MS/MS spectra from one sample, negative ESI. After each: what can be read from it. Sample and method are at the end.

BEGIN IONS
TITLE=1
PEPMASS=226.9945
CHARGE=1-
92.9946 41 C3F3- (C2H2F4O2 lost)
135.0054 4
139.0006 4
140.9961 4
142.9916 100 C4F5- (CH2F2O2 lost)
159.0075 5
162.9980 75 C4HF6- (CHFO2 lost)
166.9961 3
178.9921 8 C4HF6O- (CHFO lost)
183.1147 4
187.0026 6
206.9899 11
207.0092 5
226.9977 32
END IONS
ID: Ion formula C5H2F7O2-; adduct and structure open. (p = 0.97). Retention 322 s. Energy setting: 40.

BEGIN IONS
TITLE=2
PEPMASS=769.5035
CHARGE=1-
78.9579 11 O3P-
152.9950 12 C3H6O5P-
279.2012 4
279.2330 100
300.9901 4
END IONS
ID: PG 18:2_18:2, C42H75O10P, [M-H]-; phosphatidylglycerol (or its isomer BMP) by its class-specific fragments. Retention 528 s. Energy setting: 40.

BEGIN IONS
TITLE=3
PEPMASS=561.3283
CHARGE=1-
59.0127 100 C2H3O2-
71.0127 30 C3H3O2-
73.0288 9 C3H5O2-
83.0133 9 C4H3O2-
85.0290 13 C4H5O2-
89.0240 16 C3H5O3-
101.0243 20 C4H5O3-
111.0087 6 C5H3O3-
113.0248 16
137.0972 11 C9H13O-
300.9784 8
483.3012 8
501.3078 81
519.3160 34 C26H47O10- (C2H2O lost)
END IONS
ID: Ion formula C28H49O11-; adduct and structure open. This ion alone may not settle the call. (p = 0.94). Retention 348 s. Energy setting: 40.

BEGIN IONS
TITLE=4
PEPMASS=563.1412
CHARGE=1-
117.0347 2 C8H5O-
195.0681 3
295.0653 2 C10H15O10-
296.0735 2
297.0771 10
300.9936 2
323.0623 2
325.0703 5 C18H13O6-
353.0668 23
365.0733 3
383.0758 16 C20H15O8- (C6H12O6 lost)
443.0983 4
473.1101 4
563.1407 100 precursor
END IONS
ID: Putatively Isoschaftoside (C26H28O14, [M-H]-): O=c1cc(-c2ccc(O)cc2)oc2c(C3OC(CO)C(O)C(O)C3O)c(O)c(C3OCC(O)C(O)C3O)c(O)c12 Ambiguous: Schaftoside (O=c1cc(-c2ccc(O)cc2)oc2c(C3OCC(O)C(O)C3O)c(O)c(C3OC(CO)C(O)C(O)C3O)c(O)c12) fits too. Compound class: Phenylpropanoids and polyketides > Flavonoids. Retention 328 s. Energy setting: 40.

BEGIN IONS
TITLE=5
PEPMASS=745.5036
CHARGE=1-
78.9577 23 O3P-
152.9942 17 C3H6O5P-
255.2325 53
279.2003 4
279.2323 100 C18H31O2-
281.2483 13
282.2516 11
300.9981 8
745.5035 17 precursor
END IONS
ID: phosphatidylglycerol (or its isomer BMP); PG 16:0_18:2; C40H75O10P; [M-H]-. Chain lengths come from the fragments; sn-positions and double-bond positions are open. Retention 466 s. Energy setting: 40.

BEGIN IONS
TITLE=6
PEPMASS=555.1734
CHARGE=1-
123.0456 15
149.0249 14
166.0284 18
167.0341 81 C8H7O4-
177.0186 71 C9H5O4-
181.0518 13
192.0420 35 C10H8O4-•
197.0448 27 C9H9O5-
209.0450 100 C10H9O5-
239.0564 39
269.0666 37
329.0932 16
537.1620 69
555.1774 33
END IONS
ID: Ion C25H31O14-, likely [M-H]- of C25H32O14; structure open. (p = 0.91). Retention 320 s. Energy setting: 40.

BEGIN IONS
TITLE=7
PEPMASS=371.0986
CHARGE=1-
59.0126 10 C2H3O2-
71.0127 9 C3H3O2-
72.9924 4 C2HO3-
75.0075 8 C2H3O3-
85.0283 14 C4H5O2-
87.0083 5 C3H3O3-
95.0135 5 C5H3O2-
99.0083 5 C4H3O3-
113.0234 20 C5H5O3-
121.0284 70 C7H5O2-
164.0479 3
165.0932 5
249.0615 17
371.0976 100 precursor
END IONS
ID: [M-H]-, C16H20O10, O=C(OCC(O)COC1OC(C(=O)O)C(O)C(O)C1O)c1ccccc1, 6-(3-benzoyloxy-2-hydroxypropoxy)-3,4,5-trihydroxyoxane-2-carboxylic acid [level 2] Stereochemistry is not determined. (Organic oxygen compounds / Organooxygen compounds). Retention 321 s. Energy setting: 40.

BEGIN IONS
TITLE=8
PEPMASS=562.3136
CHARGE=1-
78.9579 14 O3P-
168.0436 3
214.7536 22
224.0688 8 C7H15NO5P-
277.2171 77
279.2351 10
280.2361 16
301.0052 5
502.2941 100
END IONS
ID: [M+HCOO]- of LPC 18:3, C26H48NO7P (rule-based lipid annotation). Double-bond position and branching are not determined. Retention 528 s. Energy setting: 40.

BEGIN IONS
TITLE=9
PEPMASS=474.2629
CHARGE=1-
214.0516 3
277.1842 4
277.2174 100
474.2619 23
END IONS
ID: Level 3: LPE 18:3 | C23H42NO7P | [M-H]-. Retention 496 s. Energy setting: 40.

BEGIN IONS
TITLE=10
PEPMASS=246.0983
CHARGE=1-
71.0132 7 C3H3O2- (C7H13NO4 lost)
72.0449 6 C3H6NO- (C7H10O5 lost)
72.9919 13 C2HO3- (C8H15NO3 lost)
109.0158 51 C5H3NO2-•
130.0863 100 C6H12NO2- (C4H4O4 lost)
140.1071 29 C8H14NO- (C2H2O5 lost)
166.0868 14 C9H12NO2- (CH4O4 lost)
172.0995 5
184.0978 10
210.0768 77 C10H12NO4- (2 H2O lost)
213.8190 8
213.8448 21
228.0875 57
246.0992 27 precursor
END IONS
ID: Ion C10H16NO6-, likely [M-H]- of C10H17NO6; structure open. Class: Carboxylic acids and derivatives. (p = 0.99). Retention 325 s. Energy setting: 40.
Ranked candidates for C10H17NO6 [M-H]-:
  CCC(C)C(NC(=O)CC(O)C(=O)O)C(=O)O 23%
  CCC(C)C(NC(=O)C(O)CC(=O)O)C(=O)O (in silico) 5%
  other 72%

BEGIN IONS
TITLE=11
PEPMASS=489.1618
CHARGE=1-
59.0125 11 C2H3O2-
71.0125 8 C3H3O2-
89.0232 6 C3H5O3-
101.0231 5 C4H5O3-
149.0234 9 C8H5O3-
164.0471 10 C9H8O3-•
175.0025 12
190.0264 36 C10H6O4-•
205.0497 42 C11H9O4-
214.1989 18
214.2253 23
223.0614 20
301.0054 9
489.1603 100 precursor
END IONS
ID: Ion formula C21H29O13-; adduct and structure open. Class: Fatty Acyls. (p = 1.00). Retention 324 s. Energy setting: 40.

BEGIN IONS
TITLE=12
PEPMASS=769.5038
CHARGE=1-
78.9579 11 O3P-
152.9949 15 C3H6O5P-
171.0072 3
216.8033 21
279.2331 100
300.9821 6
END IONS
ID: phosphatidylglycerol (or its isomer BMP); PG 18:2_18:2; C42H75O10P; [M-H]-. Retention 496 s. Energy setting: 40.

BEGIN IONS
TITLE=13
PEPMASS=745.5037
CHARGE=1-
63.9379 3
78.9578 23 O3P-
152.9953 13 C3H6O5P-
171.0076 4
255.2329 52
279.2330 100
281.2494 14
282.2574 9
300.9978 17
710.2281 3
745.5002 16 precursor
END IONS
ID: [M-H]- of PG 16:0_18:2, C40H75O10P (rule-based lipid annotation). Retention 445 s. Energy setting: 40.

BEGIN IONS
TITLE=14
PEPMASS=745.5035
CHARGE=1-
78.9585 14 O3P-
152.9962 14
255.2328 44
279.2325 100
281.2535 10
300.9815 50
711.0222 16
745.5089 11
END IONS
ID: Fragments are those of a phosphatidylglycerol (or its isomer BMP). Mass fits PG 16:0_18:2, C40H75O10P, as [M-H]-. Retention 392 s. Energy setting: 40.

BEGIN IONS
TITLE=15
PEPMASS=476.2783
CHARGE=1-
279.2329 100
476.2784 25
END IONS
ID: lysophosphatidylethanolamine; LPE 18:2; C23H44NO7P; [M-H]-. Retention 527 s. Energy setting: 40.

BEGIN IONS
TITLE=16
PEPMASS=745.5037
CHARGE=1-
78.9579 17 O3P-
152.9951 14 C3H6O5P-
171.0066 3
255.2330 50
279.2331 100
281.2476 15 C18H33O2-
282.2570 8
300.9773 4
745.5016 18 precursor
END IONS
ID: [M-H]- of PG 16:0_18:2, C40H75O10P (rule-based lipid annotation). Retention 487 s. Energy setting: 40.

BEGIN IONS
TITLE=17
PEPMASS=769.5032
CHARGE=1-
78.9584 19 O3P-
119.0213 6
144.8333 7
152.9962 12
279.2323 100
300.9906 30
END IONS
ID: Lipid: PG 18:2_18:2 (C42H75O10P, [M-H]-). Double-bond positions are not determined. Retention 475 s. Energy setting: 40.

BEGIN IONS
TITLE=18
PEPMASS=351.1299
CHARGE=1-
59.0126 12 C2H3O2-
71.0126 9 C3H3O2-
75.0075 9 C2H3O3-
85.0282 13 C4H5O2-
87.0075 4 C3H3O3-
89.0234 4 C3H5O3-
95.0135 3 C5H3O2-
99.0074 6 C4H3O3-
101.0596 66 C5H9O2-
113.0232 18 C5H5O3-
117.0193 3 C4H5O4-
249.0646 4
333.1244 3
351.1288 100 precursor
END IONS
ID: Ion C14H23O10-, likely [M-H]- of C14H24O10; structure open. (p = 0.97). Retention 322 s. Energy setting: 40.

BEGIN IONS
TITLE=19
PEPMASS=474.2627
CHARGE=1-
78.9579 44 O3P-
83.9920 6
123.0222 6
131.8894 6
140.0115 7 C2H7NO4P-
152.9965 14
171.0076 8
196.0391 8
230.9443 6
277.1852 6
277.2170 83
300.9753 27
301.0172 10
474.2624 100 precursor
END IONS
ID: Lipid: LPE 18:3 (C23H42NO7P, [M-H]-). Retention 517 s. Energy setting: 40.

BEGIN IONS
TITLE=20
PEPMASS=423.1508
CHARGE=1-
57.0339 14 C3H5O-
59.0127 46 C2H3O2-
71.0126 23 C3H3O2-
73.0292 18 C3H5O2-
85.0293 14 C4H5O2-
89.0242 16 C3H5O3-
99.0451 18 C5H7O2-
101.0246 19 C4H5O3-
111.0817 15 C7H11O-
113.0247 21
279.1096 44
300.9973 19
321.1241 20
423.1492 100 precursor
END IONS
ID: Ion formula C17H27O12-; adduct and structure open. (p = 0.99). Retention 323 s. Energy setting: 40.

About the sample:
Species: Triticum aestivum
Mass spectrometer: Thermo Q Exactive HF-X Orbitrap
Extract: 80% methanol
Strain: Zhoumai 22
Method: negative polarity, C18
Material: grain
Sample: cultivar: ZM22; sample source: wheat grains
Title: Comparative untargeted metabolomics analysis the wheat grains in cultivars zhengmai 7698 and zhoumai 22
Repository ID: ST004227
